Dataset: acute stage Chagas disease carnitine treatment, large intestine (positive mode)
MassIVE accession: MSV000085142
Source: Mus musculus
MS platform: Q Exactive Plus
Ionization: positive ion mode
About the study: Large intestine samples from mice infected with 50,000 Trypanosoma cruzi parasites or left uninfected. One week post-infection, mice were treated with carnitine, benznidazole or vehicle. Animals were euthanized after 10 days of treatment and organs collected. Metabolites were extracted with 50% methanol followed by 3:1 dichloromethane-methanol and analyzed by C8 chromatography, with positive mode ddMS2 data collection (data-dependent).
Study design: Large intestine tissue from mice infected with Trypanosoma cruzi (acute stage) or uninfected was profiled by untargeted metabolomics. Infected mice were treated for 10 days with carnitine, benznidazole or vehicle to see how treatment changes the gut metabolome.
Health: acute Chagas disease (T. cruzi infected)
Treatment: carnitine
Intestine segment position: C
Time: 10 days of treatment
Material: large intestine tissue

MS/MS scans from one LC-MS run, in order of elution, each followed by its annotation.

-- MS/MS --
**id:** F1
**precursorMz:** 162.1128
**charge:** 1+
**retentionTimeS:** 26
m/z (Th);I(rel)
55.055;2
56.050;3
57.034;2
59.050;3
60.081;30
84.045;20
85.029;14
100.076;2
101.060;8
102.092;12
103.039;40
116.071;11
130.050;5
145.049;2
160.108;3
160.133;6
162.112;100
The ion is C7H16NO3+.
Peak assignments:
55.055 = C4H7+ loss of C3H9NO3
56.050 = C3H6N+ loss of C4H10O3
57.034 = C3H5O+ loss of C4H11NO2
59.050 = C3H7O+ loss of C4H9NO2
60.081 = C3H10N+ loss of C4H6O3
84.045 = C4H6NO+ loss of C3H10O2
85.029 = C4H5O2+ loss of C3H11NO
100.076 = C5H10NO+ loss of C2H6O2
101.060 = C5H9O2+ loss of C2H7NO
102.092 = C5H12NO+ loss of C2H4O2
103.039 = C4H7O3+ loss of C3H9N
116.071 = C5H10NO2+ loss of C2H6O
162.112 = C7H16NO3+ (precursor)

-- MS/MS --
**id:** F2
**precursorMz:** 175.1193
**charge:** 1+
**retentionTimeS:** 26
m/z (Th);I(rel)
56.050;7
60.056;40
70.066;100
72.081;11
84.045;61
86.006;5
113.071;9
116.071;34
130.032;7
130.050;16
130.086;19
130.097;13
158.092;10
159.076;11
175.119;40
Level 3: C6H14N4O2 | [M+H]+ | Arginine or isomer | C(=O)(O)C(N)CCCNC(=N)N. Belongs to Organic acids and derivatives / Carboxylic acids and derivatives.
Peak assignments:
70.066 = C4H8N+ loss of C2H7N3O2
72.081 = C4H10N+ loss of C2H5N3O2
116.071 = C5H10NO2+ loss of CH5N3
130.097 = C5H12N3O+ loss of CH3NO
158.092 = C6H12N3O2+ loss of NH3
175.119 = C6H15N4O2+ (precursor)

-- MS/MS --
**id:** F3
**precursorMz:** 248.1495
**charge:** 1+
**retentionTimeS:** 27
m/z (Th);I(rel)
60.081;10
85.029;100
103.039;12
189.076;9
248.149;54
C11H21NO5, seen as [M+H]+: CAR 4:0;O. Class: acylcarnitine.
Peak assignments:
60.081 = C3H10N+ loss of C8H12O5
85.029 = C4H5O2+ loss of C7H17NO3
103.039 = C4H7O3+ loss of C7H15NO2
189.076 = C8H13O5+ loss of C3H9N
248.149 = C11H22NO5+ (precursor)

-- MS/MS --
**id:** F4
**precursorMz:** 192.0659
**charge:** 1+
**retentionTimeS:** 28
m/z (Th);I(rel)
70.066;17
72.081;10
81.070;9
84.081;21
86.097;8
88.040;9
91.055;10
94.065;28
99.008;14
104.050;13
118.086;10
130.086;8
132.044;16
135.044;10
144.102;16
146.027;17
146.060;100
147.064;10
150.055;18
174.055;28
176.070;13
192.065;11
The ion is C10H10NO3+.
Peak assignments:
88.040 = C3H6NO2+ loss of C7H4O
91.055 = C7H7+ loss of C3H3NO3
94.065 = C6H8N+ loss of C4H2O3
99.008 = C4H3O3+ loss of C6H7N
104.050 = C7H6N+ loss of C3H4O3
132.044 = C8H6NO+ loss of C2H4O2
135.044 = C8H7O2+ loss of C2H3NO
146.060 = C9H8NO+ loss of CH2O2
150.055 = C8H8NO2+ loss of C2H2O
174.055 = C10H8NO2+ loss of H2O
192.065 = C10H10NO3+ (precursor)

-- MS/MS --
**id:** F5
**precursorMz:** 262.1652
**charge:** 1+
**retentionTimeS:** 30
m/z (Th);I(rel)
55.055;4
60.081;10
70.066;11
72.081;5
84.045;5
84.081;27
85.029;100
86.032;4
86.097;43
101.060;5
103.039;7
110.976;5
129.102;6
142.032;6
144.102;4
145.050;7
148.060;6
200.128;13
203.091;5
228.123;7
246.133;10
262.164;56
[M+H]+ of CAR 5:0;O, C12H23NO5 (rule-based lipid annotation).
Peak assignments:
55.055 = C4H7+
60.081 = C3H10N+
70.066 = C4H8N+ loss of C8H16O5
72.081 = C4H10N+ loss of C8H14O5
84.045 = C4H6NO+ loss of C8H18O4
84.081 = C5H10N+ loss of C7H14O5
85.029 = C4H5O2+ loss of C8H19NO3
86.097 = C5H12N+ loss of C7H12O5
101.060 = C5H9O2+ loss of C7H15NO3
103.039 = C4H7O3+ loss of C8H17NO2
144.102 = C7H14NO2+ loss of C5H10O3
145.050 = C6H9O4+ loss of C6H15NO
148.060 = C5H10NO4+ loss of C7H14O
200.128 = C10H18NO3+ loss of C2H6O2
203.091 = C9H15O5+ loss of C3H9N
228.123 = C11H18NO4+ loss of CH6O
246.133 = C11H20NO5+ loss of CH4
262.164 = C12H24NO5+ (precursor)

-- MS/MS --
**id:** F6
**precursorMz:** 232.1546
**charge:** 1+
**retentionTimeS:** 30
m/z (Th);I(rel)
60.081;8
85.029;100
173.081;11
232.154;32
Lipid CAR 4:0 (C11H21NO4, [M+H]+), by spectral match. Compound class: acylcarnitine.
Peak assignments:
60.081 = C3H10N+ loss of C8H12O4
85.029 = C4H5O2+ loss of C7H17NO2
173.081 = C8H13O4+ loss of C3H9N
232.154 = C11H22NO4+ (precursor)

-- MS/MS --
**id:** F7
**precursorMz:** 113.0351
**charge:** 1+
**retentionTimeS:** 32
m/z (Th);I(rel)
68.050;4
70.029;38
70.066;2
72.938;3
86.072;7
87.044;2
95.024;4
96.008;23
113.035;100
Putatively Uracil (C4H4N2O2, [M+H]+): O=c1cc[nH]c(=O)[nH]1. (Organoheterocyclic compounds > Diazines).
Peak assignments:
70.029 = C3H4NO+ loss of HNCO
95.024 = C4H3N2O+ loss of H2O
96.008 = C4H2NO2+ loss of NH3
113.035 = C4H5N2O2+ (precursor)

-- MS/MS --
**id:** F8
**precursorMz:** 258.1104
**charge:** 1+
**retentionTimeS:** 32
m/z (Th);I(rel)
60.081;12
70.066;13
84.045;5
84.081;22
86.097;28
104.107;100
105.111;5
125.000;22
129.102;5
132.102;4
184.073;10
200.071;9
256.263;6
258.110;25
Level 3: C8H20NO6P | [M+H]+ | Glycero-3-phosphocholine or isomer | C[N+](C)(C)CCOP(=O)([O-])OCC(O)CO. Belongs to Glycerophospholipids.
Peak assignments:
60.081 = C3H10N+ loss of C5H11O6P
86.097 = C5H12N+ loss of C3H9O6P
104.107 = C5H14NO+ loss of C3H7O5P
125.000 = C2H6O4P+ loss of C6H15NO2
184.073 = C5H15NO4P+ loss of C3H6O2
258.110 = C8H21NO6P+ (precursor)

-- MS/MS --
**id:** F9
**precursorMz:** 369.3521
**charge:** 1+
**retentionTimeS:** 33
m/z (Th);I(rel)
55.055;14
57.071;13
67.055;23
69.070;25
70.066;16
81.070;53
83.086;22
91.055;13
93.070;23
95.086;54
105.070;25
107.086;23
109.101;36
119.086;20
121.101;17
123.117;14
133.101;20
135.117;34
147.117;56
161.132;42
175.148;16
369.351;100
The ion is best explained as C27H45+.
Peak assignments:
55.055 = C4H7+
57.071 = C4H9+
67.055 = C5H7+
69.070 = C5H9+
81.070 = C6H9+
83.086 = C6H11+
91.055 = C7H7+
93.070 = C7H9+
95.086 = C7H11+
105.070 = C8H9+
107.086 = C8H11+
109.101 = C8H13+
119.086 = C9H11+
121.101 = C9H13+
123.117 = C9H15+
133.101 = C10H13+
135.117 = C10H15+
147.117 = C11H15+
161.132 = C12H17+
175.148 = C13H19+ loss of C14H26
369.351 = C27H45+ (precursor)

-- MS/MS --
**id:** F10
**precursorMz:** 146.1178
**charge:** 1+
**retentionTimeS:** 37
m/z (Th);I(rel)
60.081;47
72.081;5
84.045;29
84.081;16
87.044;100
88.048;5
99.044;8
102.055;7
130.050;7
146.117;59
The ion is C7H16NO2+.
Peak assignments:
60.081 = C3H10N+ loss of C4H6O2
72.081 = C4H10N+ loss of C3H6O2
84.045 = C4H6NO+ loss of C3H10O
84.081 = C5H10N+ loss of C2H6O2
87.044 = C4H7O2+ loss of C3H9N
102.055 = C4H8NO2+ loss of C3H8
146.117 = C7H16NO2+ (precursor)

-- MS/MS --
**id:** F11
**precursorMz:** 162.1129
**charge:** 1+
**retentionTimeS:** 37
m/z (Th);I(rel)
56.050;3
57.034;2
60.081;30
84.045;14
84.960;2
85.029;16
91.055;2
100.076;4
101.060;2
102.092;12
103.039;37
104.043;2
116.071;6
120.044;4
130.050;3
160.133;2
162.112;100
The ion is C7H16NO3+.
Peak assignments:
56.050 = C3H6N+ loss of C4H10O3
57.034 = C3H5O+ loss of C4H11NO2
60.081 = C3H10N+ loss of C4H6O3
84.045 = C4H6NO+ loss of C3H10O2
85.029 = C4H5O2+ loss of C3H11NO
91.055 = C7H7+ loss of H9NO3
100.076 = C5H10NO+ loss of C2H6O2
101.060 = C5H9O2+ loss of C2H7NO
102.092 = C5H12NO+ loss of C2H4O2
103.039 = C4H7O3+ loss of C3H9N
116.071 = C5H10NO2+ loss of C2H6O
162.112 = C7H16NO3+ (precursor)

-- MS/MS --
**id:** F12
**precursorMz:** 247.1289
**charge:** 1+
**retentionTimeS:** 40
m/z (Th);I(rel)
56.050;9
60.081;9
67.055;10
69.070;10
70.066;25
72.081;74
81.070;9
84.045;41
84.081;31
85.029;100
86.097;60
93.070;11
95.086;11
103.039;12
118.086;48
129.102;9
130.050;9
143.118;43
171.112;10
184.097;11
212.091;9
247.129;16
C10H19N2O5+; most likely C10H18N2O5 as [M+H]+. No structure assigned. Likely class: Carboxylic acids and derivatives.
Peak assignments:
56.050 = C3H6N+ loss of C7H13NO5
60.081 = C3H10N+ loss of C7H9NO5
67.055 = C5H7+ loss of C5H12N2O5
69.070 = C5H9+ loss of C5H10N2O5
70.066 = C4H8N+ loss of C6H11NO5
72.081 = C4H10N+ loss of C6H9NO5
81.070 = C6H9+ loss of C4H10N2O5
84.045 = C4H6NO+ loss of C6H13NO4
84.081 = C5H10N+ loss of C5H9NO5
85.029 = C4H5O2+ loss of C6H14N2O3
86.097 = C5H12N+ loss of C5H7NO5
93.070 = C7H9+ loss of C3H10N2O5
95.086 = C7H11+ loss of C3H8N2O5
103.039 = C4H7O3+ loss of C6H12N2O2
118.086 = C5H12NO2+ loss of C5H7NO3
129.102 = C6H13N2O+ loss of C4H6O4
130.050 = C5H8NO3+ loss of C5H11NO2
143.118 = C7H15N2O+ loss of C3H4O4
171.112 = C8H15N2O2+ loss of C2H4O3
184.097 = C9H14NO3+ loss of CH5NO2
212.091 = C10H14NO4+ loss of H2O + NH3
247.129 = C10H19N2O5+ (precursor)
Chance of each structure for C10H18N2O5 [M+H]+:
gamma-glutamylvaline, CC(C)C(NC(=O)CCC(N)C(=O)O)C(=O)O 0.36
H-glu-val-oh, CC(C)C(NC(=O)C(N)CCC(=O)O)C(=O)O 0.05
2-amino-5-[[(1S)-1-carboxybutyl]amino]-5-oxopentanoic acid, CCCC(NC(=O)CCC(N)C(=O)O)C(=O)O 0.05
not listed 0.54
